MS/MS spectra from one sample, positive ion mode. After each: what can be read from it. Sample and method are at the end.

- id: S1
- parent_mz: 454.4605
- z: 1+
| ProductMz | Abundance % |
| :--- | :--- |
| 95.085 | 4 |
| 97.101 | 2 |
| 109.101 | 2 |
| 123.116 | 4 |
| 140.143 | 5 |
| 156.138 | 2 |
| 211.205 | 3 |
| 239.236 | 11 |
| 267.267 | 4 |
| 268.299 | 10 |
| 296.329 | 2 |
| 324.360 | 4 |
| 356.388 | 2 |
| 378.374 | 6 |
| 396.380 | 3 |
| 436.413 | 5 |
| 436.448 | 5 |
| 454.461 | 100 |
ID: Ion C29H60NO2+, likely [M+H]+ of C29H59NO2; structure open. Confidence 0.80. Observed at 2365 s.

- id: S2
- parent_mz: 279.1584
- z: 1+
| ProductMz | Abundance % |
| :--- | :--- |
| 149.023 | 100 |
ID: Tentative: Dibutyl phthalate (C16H22O4, [M+H]+), C(=O)(OCCCC)c1ccccc1C(=O)OCCCC, or a close isomer. Belongs to Benzenoids > Benzene and substituted derivatives. Observed at 2385 s.

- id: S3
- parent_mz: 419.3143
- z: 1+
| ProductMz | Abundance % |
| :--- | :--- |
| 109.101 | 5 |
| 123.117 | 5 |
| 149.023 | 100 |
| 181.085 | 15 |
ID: Ion formula C26H43O4+; adduct and structure open. Confidence 0.90. Observed at 2393 s.

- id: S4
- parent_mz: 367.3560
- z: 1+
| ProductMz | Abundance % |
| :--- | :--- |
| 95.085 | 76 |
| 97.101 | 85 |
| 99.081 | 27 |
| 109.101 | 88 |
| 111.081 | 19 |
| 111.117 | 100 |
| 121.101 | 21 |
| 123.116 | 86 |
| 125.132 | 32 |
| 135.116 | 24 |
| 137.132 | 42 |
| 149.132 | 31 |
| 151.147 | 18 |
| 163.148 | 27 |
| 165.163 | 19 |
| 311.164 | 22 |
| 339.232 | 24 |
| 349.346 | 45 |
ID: Ion C24H47O2+, likely [M+H]+ of C24H46O2; structure open. Confidence 0.93. Observed at 2425 s.

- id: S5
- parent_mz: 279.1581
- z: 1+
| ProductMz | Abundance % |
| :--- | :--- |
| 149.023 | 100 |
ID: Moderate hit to Dibutyl phthalate, c1cccc(C(=O)OCCCC)c1C(=O)OCCCC; C16H22O4 as [M+H]+. The formula is firmer than the structure. Belongs to Benzenoids / Benzene and substituted derivatives. Observed at 2448 s.

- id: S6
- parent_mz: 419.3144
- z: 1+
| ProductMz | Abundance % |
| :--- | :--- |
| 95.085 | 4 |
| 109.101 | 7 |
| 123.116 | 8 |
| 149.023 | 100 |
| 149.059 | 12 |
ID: Ion C26H43O4+, likely [M+H]+ of C26H42O4; structure open. Class: Benzene and substituted derivatives. Confidence 0.97. Observed at 2456 s.
Candidates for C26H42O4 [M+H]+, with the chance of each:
  Diisononyl phthalate, CC(C)CCCCCCOC(=O)c1ccccc1C(=O)OCCCCCCC(C)C, p=0.24
  2-(16-methylheptadecoxycarbonyl)benzoic acid, CC(C)CCCCCCCCCCCCCCCOC(=O)c1ccccc1C(=O)O, p=0.07
  2-octadecoxycarbonylbenzoic acid, CCCCCCCCCCCCCCCCCCOC(=O)c1ccccc1C(=O)O, p=0.06
  Octyl decyl phthalate, CCCCCCCCCCOC(=O)c1ccccc1C(=O)OCCCCCCCC, p=0.04
  bis(2,3-dimethylheptan-2-yl) benzene-1,2-dicarboxylate, CCCCC(C)C(C)(C)OC(=O)c1ccccc1C(=O)OC(C)(C)C(C)CCCC, p=0.03
  other, p=0.56

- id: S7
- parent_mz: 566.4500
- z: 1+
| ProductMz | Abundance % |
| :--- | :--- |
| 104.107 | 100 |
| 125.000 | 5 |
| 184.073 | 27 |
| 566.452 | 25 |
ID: Ion formula C30H65NO6P+; adduct and structure open. Class: Glycerophospholipids. Confidence 1.00. Observed at 2491 s.

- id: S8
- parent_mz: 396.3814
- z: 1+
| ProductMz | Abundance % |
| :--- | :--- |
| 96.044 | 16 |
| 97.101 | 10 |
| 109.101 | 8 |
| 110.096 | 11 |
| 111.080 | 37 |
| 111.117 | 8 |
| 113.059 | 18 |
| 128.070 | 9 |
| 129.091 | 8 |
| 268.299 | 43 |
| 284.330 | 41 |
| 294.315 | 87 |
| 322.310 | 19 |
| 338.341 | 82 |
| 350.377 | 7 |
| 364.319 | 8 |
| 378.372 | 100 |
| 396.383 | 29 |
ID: Formula only (level 4): C25H49NO2, [M+H]+. Observed at 2500 s.

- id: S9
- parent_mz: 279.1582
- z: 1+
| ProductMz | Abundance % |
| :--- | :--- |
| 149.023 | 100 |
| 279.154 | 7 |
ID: C16H22O4, [M+H]+: Dibutyl phthalate or an isomer (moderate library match). CCCCOC(=O)c1ccccc1C(=O)OCCCC. Observed at 2510 s.

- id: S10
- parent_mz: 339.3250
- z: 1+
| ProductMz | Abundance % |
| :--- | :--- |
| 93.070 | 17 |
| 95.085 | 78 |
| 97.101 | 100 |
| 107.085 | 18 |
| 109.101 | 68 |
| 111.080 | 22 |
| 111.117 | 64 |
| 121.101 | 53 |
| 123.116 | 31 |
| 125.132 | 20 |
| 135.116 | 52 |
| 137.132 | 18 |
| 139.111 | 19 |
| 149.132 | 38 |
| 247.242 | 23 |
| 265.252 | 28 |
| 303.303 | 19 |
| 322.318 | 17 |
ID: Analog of Lactobacillic acid (CCCCCCC1CC1CCCCCCCCCC(=O)O); mass difference +42.0470, +C3H6. 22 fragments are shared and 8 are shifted. Likely C22H42O2, observed as [M+H]+. The formula is firmer than the structure. Observed at 2518 s.

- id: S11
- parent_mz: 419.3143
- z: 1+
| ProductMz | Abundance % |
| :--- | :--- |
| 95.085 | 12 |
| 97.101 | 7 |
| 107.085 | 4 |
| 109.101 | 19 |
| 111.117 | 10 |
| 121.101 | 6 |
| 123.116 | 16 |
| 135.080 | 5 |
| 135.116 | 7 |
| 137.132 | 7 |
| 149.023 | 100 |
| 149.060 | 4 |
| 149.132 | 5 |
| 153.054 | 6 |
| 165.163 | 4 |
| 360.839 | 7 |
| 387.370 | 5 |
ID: Ion C26H43O4+, likely [M+H]+ of C26H42O4; structure open. Class: Benzene and substituted derivatives. Confidence 0.93. Observed at 2520 s.
Candidates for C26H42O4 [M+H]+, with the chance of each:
  Diisononyl phthalate, CC(C)CCCCCCOC(=O)c1ccccc1C(=O)OCCCCCCC(C)C, p=0.24
  2-(16-methylheptadecoxycarbonyl)benzoic acid, CC(C)CCCCCCCCCCCCCCCOC(=O)c1ccccc1C(=O)O, p=0.07
  2-octadecoxycarbonylbenzoic acid, CCCCCCCCCCCCCCCCCCOC(=O)c1ccccc1C(=O)O, p=0.06
  Octyl decyl phthalate, CCCCCCCCCCOC(=O)c1ccccc1C(=O)OCCCCCCCC, p=0.04
  bis(2,3-dimethylheptan-2-yl) benzene-1,2-dicarboxylate, CCCCC(C)C(C)(C)OC(=O)c1ccccc1C(=O)OC(C)(C)C(C)CCCC, p=0.03
  other, p=0.56

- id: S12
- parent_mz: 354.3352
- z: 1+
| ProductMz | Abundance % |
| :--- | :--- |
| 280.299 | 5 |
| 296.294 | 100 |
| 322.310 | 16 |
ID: Ion C22H44NO2+, likely [M+H]+ of C22H43NO2; structure open. Confidence 0.82. Observed at 2535 s.

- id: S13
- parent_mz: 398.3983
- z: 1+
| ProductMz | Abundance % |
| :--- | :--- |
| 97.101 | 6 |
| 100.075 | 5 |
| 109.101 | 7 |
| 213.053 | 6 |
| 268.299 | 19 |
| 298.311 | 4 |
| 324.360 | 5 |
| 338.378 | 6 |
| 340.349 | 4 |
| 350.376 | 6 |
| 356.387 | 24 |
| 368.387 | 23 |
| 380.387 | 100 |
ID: Ion C25H52NO2+, likely [M+H]+ of C25H51NO2; structure open. Confidence 0.88. Observed at 2555 s.

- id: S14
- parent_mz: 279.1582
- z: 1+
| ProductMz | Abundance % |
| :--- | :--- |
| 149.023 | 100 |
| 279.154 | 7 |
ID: Neutral formula C16H22O4 ([M+H]+); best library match Dibutyl phthalate, SMILES CCCCOC(=O)c1ccccc1C(=O)OCCCC. Isomers are not excluded. Observed at 2575 s.

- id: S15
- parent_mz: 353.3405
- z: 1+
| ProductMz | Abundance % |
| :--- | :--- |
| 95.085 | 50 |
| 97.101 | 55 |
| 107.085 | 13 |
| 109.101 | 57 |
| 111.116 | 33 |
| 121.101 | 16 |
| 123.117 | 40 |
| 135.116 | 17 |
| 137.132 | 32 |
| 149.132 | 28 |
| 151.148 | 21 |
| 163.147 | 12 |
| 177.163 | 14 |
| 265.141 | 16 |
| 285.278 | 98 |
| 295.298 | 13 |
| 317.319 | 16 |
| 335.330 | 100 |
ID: Ion C23H45O2+, likely [M+H]+ of C23H44O2; structure open. Confidence 0.83. Observed at 2583 s.

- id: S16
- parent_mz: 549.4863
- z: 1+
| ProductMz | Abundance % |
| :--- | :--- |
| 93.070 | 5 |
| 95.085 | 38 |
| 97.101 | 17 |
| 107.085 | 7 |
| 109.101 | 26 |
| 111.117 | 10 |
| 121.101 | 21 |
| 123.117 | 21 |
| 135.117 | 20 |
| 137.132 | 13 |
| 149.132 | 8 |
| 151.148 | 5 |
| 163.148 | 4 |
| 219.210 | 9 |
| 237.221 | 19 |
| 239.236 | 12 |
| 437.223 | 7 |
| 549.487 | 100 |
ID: Ion formula C35H65O4+; adduct and structure open. Class: Glycerolipids. Confidence 0.99. Observed at 2601 s.

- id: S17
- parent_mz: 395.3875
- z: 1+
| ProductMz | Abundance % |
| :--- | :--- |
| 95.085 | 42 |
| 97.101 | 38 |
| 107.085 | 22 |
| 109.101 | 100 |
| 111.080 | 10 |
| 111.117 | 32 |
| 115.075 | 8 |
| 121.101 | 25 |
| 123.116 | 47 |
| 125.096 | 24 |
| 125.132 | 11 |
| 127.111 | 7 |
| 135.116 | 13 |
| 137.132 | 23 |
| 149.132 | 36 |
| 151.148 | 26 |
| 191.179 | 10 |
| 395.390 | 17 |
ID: Ion C26H51O2+, likely [M+H]+ of C26H50O2; structure open. Confidence 0.77. Observed at 2621 s.

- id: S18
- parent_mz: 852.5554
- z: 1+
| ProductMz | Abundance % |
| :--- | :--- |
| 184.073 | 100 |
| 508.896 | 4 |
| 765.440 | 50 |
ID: [M+H]+ of PC 42:11, C50H78NO8P (rule-based lipid annotation). Observed at 2628 s.

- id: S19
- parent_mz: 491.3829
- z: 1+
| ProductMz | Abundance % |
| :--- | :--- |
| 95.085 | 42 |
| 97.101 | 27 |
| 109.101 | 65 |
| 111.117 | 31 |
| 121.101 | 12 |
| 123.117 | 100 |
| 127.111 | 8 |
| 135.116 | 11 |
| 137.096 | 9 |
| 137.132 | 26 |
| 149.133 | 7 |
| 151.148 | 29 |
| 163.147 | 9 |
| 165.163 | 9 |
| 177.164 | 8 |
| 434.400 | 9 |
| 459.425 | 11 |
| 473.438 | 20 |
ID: Best formula C29H50N2O4 as [M+H]+; not identified further. Observed at 2634 s.

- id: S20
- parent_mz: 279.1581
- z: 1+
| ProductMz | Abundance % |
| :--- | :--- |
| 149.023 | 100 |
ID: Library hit: Dibutyl phthalate; C16H22O4; [M+H]+; CCCCOC(=O)c1ccccc1C(=O)OCCCC. Regioisomers cannot be ruled out by MS2. Observed at 2641 s.

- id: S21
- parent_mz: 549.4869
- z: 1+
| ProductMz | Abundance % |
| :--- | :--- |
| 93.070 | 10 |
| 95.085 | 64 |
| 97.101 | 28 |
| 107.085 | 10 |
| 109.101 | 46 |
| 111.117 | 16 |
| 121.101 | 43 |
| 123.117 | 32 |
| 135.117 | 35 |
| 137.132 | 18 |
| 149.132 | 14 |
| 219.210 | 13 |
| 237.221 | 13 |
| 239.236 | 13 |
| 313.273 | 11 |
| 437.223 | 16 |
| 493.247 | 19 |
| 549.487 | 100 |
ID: Ion C35H65O4+, likely [M+H-H2O]+ of C35H66O5; structure open. Class: Glycerolipids. Confidence 0.91. Observed at 2671 s.

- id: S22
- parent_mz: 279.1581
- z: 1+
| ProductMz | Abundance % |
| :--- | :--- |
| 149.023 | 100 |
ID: Formula C16H22O4, ion [M+H]+. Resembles Dibutyl phthalate (CCCCOC(=O)c1ccccc1C(=O)OCCCC) but not peak for peak; possibly an isomer. Observed at 2705 s.

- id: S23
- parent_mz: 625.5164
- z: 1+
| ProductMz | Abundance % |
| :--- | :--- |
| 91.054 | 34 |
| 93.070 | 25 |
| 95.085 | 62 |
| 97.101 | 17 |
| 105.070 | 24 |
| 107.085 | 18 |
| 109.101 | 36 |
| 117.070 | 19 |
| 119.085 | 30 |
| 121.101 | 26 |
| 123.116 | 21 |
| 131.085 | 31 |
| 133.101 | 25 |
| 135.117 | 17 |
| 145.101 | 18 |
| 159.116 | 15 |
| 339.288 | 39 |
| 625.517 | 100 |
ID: Ion C41H69O4+, likely [M+H-H2O]+ of C41H70O5; structure open. Confidence 0.98. Observed at 2709 s.

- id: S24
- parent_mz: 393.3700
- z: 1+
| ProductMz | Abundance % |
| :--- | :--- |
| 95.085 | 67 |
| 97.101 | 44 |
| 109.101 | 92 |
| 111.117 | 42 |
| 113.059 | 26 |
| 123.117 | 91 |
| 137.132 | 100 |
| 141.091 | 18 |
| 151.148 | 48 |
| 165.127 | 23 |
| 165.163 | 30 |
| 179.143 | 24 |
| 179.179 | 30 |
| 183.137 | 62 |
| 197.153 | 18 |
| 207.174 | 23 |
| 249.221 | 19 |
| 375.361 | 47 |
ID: Ion formula probably C26H49O2+. Confidence 0.82. Observed at 2721 s.

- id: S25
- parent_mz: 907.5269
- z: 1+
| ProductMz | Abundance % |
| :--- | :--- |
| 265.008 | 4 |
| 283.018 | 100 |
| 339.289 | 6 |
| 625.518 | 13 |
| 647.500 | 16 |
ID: Ion C47H81NaO13P+, likely [M+Na]+ of C47H81O13P; structure open. Class: Glycerophospholipids. Confidence 0.98. Observed at 2727 s.

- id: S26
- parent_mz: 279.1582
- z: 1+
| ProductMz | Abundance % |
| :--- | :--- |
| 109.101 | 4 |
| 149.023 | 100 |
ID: Formula C16H22O4, ion [M+H]+. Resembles Dibutyl phthalate (CCCCOC(=O)c1ccccc1C(=O)OCCCC) but not peak for peak; possibly an isomer. Compound class: Benzenoids / Benzene and substituted derivatives. Observed at 2772 s.

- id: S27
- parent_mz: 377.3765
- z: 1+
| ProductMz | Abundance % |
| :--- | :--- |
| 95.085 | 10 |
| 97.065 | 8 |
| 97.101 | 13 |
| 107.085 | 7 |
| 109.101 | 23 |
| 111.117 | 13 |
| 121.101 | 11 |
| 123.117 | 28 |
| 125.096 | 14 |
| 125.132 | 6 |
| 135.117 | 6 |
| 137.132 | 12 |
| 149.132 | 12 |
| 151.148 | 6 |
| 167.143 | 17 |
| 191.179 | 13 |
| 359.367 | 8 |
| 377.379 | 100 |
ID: Ion formula probably C26H49O+. Confidence 0.81. Observed at 2810 s.

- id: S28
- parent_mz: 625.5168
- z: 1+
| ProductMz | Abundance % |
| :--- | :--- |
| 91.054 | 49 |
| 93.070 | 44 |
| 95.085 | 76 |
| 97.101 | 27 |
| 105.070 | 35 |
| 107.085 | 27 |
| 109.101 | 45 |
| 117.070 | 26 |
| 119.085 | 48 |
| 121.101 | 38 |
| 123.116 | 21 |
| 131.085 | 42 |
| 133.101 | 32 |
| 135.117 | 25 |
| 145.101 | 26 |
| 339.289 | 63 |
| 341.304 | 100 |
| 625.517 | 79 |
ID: Ion C41H69O4+, likely [M+H-H2O]+ of C41H70O5; structure open. Class: Glycerolipids. Confidence 0.96. Observed at 2839 s.

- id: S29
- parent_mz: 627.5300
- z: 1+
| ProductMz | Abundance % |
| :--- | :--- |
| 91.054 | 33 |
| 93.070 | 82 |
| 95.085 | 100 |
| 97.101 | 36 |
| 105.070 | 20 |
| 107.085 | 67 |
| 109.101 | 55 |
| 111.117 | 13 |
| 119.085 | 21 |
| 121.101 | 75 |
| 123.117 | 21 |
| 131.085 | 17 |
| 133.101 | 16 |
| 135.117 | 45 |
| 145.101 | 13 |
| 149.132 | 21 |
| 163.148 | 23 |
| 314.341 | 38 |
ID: Ion C41H71O4+, likely [M+H-H2O]+ of C41H72O5; structure open. Class: Glycerolipids. Confidence 0.98. Observed at 2856 s.

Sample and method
Source: Homo sapiens
Instrument: LTQ Orbitrap Velos
Run details: material: primary lung fibroblasts; method: lipidomics LC-MS/MS, HSST3 column, positive mode; time: 48 h; treatment: mock infection (control)
Dataset: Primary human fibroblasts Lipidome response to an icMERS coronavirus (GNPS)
